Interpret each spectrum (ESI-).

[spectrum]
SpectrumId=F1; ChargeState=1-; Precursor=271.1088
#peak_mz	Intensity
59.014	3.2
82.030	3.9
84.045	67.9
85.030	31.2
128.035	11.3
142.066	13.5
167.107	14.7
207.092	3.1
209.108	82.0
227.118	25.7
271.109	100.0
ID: C15H15N2O3-; most likely C15H16N2O3 as [M-H]-. No structure assigned. (p = 0.97). Collision energy 27.5.
Fragment ions: 271.109 = precursor; 209.108 = C14H13N2- (loss of CH2O3); 142.066 = C10H8N-; 128.035 = C5H6NO3-; 85.030 = C4H5O2-; 84.045 = C4H6NO-; 82.030 = C4H4NO-
Chance of each structure for C15H16N2O3 [M-H]-: O=C(O)C1CCC(=O)N1CCc1c[nH]c2ccccc12 (in silico): 8%; N-(alpha-glutamyl)-2-naphthylamine, NC(CCC(=O)O)C(=O)Nc1ccc2ccccc2c1: 5%; none of these: 87%

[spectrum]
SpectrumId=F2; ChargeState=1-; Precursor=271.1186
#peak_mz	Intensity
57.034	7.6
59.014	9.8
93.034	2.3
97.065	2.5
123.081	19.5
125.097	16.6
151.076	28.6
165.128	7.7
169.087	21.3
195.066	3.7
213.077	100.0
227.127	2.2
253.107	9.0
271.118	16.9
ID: C13H19O6-; most likely C13H20O6 as [M-H]-. No structure assigned. (p = 0.99). Collision energy 27.5.
Fragment ions: 271.118 = precursor; 213.077 = C10H13O5- (loss of C3H6O); 169.087 = C9H13O3-; 165.128 = C11H17O-; 151.076 = C9H11O2-; 125.097 = C8H13O-; 123.081 = C8H11O-; 59.014 = C2H3O2-; 57.034 = C3H5O-

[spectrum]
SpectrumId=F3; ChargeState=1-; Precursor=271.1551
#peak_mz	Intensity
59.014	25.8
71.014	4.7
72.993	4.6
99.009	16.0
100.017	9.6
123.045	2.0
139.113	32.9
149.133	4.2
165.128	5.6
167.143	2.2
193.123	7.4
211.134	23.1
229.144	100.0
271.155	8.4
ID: The ion is C14H23O5-. (p = 1.00). Collision energy 27.5.
Fragment ions: 271.155 = precursor; 229.144 = C12H21O4- (loss of C2H2O); 211.134 = C12H19O3- (loss of C2H4O2); 165.128 = C11H17O-; 149.133 = C11H17-; 139.113 = C9H15O-; 99.009 = C4H3O3-; 72.993 = C2HO3-; 71.014 = C3H3O2-; 59.014 = C2H3O2-

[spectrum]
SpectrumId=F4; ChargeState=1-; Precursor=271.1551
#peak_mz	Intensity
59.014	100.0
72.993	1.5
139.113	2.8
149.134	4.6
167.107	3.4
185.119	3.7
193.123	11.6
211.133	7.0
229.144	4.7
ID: C14H23O5-; most likely C14H24O5 as [M-H]-. No structure assigned. (p = 0.82). Collision energy 27.5.
Fragment ions: 229.144 = C12H21O4- (loss of C2H2O); 211.133 = C12H19O3- (loss of C2H4O2); 193.123 = C12H17O2- (loss of C2H6O3); 149.134 = C11H17-; 59.014 = C2H3O2-

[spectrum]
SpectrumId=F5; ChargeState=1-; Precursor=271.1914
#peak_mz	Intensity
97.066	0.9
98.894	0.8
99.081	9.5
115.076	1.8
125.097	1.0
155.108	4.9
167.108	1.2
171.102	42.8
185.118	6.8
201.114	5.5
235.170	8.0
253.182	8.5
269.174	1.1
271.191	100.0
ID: The ion is C15H27O4-. (p = 1.00). Collision energy 27.5.
Fragment ions: 271.191 = precursor; 253.182 = C15H25O3- (loss of H2O); 235.170 = C15H23O2- (loss of 2 H2O); 201.114 = C10H17O4- (loss of C5H10); 185.118 = C10H17O3- (loss of C5H10O); 171.102 = C9H15O3-; 155.108 = C9H15O2-; 115.076 = C6H11O2-; 99.081 = C6H11O-

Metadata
Organism listed for the study: Selaginella moellendorffii
Acquired on: Q Exactive
Data set: Reference metabolome of Selaginella moellendorffii, several tissues, redundant spectra removed
